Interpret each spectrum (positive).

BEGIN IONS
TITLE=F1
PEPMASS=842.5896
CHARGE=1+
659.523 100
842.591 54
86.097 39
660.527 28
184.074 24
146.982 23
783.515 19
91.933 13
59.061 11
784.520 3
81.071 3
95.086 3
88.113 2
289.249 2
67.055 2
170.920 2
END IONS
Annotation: Assigned ions: 783.515 C41H77NaO10P+, 146.982 C2H5NaO4P+, 86.097 C5H12N+, 81.071 C6H9+. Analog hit: PC 34:0 | [M+Na]+ | delta +58.0055 | +C2H2O2. That gives C44H86NO10P ([M+Na]+). The formula is firmer than the structure. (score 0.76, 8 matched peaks). Elutes at 6.5 min.

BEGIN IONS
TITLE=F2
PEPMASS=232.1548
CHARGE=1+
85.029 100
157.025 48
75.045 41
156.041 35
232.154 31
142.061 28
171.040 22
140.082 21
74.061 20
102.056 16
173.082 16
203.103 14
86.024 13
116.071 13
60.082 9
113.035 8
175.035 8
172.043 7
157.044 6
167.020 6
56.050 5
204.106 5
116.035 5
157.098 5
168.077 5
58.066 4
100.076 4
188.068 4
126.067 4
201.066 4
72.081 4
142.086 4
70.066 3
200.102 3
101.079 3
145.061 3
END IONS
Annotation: Fragment formulas: 85.029 C4H5O2+, 75.045 C3H7O2+. Lipid: CAR 4:0 (C11H21NO4, [M+H]+). Elutes at 1.7 min.

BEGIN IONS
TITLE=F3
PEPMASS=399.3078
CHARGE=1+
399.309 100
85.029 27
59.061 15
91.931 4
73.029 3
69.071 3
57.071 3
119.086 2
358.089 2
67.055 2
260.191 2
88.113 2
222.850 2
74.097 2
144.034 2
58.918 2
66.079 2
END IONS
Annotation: Likely formula C21H44O5 ([M+Na]+, ion C21H44NaO5+). Class: Organooxygen compounds. This ion alone may not settle the call. Elutes at 4.5 min.

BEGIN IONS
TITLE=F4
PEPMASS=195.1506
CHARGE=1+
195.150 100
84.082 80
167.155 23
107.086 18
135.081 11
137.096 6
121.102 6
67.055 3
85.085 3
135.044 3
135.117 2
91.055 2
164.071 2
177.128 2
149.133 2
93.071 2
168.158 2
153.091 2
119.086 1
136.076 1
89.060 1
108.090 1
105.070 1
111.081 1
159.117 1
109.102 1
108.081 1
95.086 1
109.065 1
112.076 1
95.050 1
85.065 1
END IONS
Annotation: Fragment formulas: 167.155 C10H19N2+, 135.081 C9H11O+, 107.086 C8H11+, 84.082 C5H10N+. The ion is C11H19N2O+. Elutes at 1.9 min.

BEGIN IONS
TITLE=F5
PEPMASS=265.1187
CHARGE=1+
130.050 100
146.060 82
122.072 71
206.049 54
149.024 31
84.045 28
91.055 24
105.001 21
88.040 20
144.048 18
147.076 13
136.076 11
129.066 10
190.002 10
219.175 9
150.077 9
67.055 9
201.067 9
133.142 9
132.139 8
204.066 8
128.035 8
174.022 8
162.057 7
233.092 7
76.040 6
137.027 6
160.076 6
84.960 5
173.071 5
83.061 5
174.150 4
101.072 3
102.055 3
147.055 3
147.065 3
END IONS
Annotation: Fragments: 146.060 C9H8NO+, 130.050 C5H8NO3+. The ion is C13H17N2O4+. Class: Carboxylic acids and derivatives. Elutes at 1.8 min.

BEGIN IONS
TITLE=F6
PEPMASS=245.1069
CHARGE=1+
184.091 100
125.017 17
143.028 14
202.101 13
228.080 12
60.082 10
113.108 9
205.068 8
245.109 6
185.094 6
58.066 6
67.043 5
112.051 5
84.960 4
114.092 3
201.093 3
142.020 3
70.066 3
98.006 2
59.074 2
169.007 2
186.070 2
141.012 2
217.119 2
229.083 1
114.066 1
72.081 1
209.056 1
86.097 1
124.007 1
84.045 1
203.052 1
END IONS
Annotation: Main product ions: 228.080 C9H14N3O2S+, 202.101 C8H16N3OS+, 184.091 C8H14N3S+, 143.028 C5H7N2OS+, 125.017 C5H5N2S+, 60.082 C3H10N+. Tentative composition C9H17N4O2S+. Elutes at 1.6 min.

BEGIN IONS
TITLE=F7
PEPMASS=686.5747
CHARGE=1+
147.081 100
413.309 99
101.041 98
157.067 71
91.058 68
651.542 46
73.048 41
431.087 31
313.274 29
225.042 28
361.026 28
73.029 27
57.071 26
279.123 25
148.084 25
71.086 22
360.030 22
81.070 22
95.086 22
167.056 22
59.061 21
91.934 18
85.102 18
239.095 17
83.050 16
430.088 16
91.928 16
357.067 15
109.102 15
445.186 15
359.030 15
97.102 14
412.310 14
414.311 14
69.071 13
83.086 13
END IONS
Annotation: Peaks explained: 413.309 C27H41O3+, 157.067 C11H9O+, 147.081 C10H11O+. The ion is best explained as C43H76NO5+. Elutes at 5.3 min.

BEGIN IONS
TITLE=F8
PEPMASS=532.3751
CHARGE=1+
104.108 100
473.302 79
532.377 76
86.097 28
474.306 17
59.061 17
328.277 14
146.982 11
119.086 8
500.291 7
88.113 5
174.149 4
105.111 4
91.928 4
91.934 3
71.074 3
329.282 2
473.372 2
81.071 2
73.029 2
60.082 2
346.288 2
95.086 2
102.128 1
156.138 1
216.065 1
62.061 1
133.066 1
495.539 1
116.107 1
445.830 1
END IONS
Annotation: Assigned ions: 473.302 C23H47NaO6P+, 146.982 C2H5NaO4P+, 104.108 C5H14NO+, 86.097 C5H12N+. Level 3: C26H56NO6P | [M+Na]+ | LPC O-18:0 or isomer. Belongs to ether lysophosphatidylcholine. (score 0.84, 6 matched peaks). Elutes at 5.6 min.

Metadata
Organism or sample type: Homo sapiens
Acquired on: Q-Exactive
Preparation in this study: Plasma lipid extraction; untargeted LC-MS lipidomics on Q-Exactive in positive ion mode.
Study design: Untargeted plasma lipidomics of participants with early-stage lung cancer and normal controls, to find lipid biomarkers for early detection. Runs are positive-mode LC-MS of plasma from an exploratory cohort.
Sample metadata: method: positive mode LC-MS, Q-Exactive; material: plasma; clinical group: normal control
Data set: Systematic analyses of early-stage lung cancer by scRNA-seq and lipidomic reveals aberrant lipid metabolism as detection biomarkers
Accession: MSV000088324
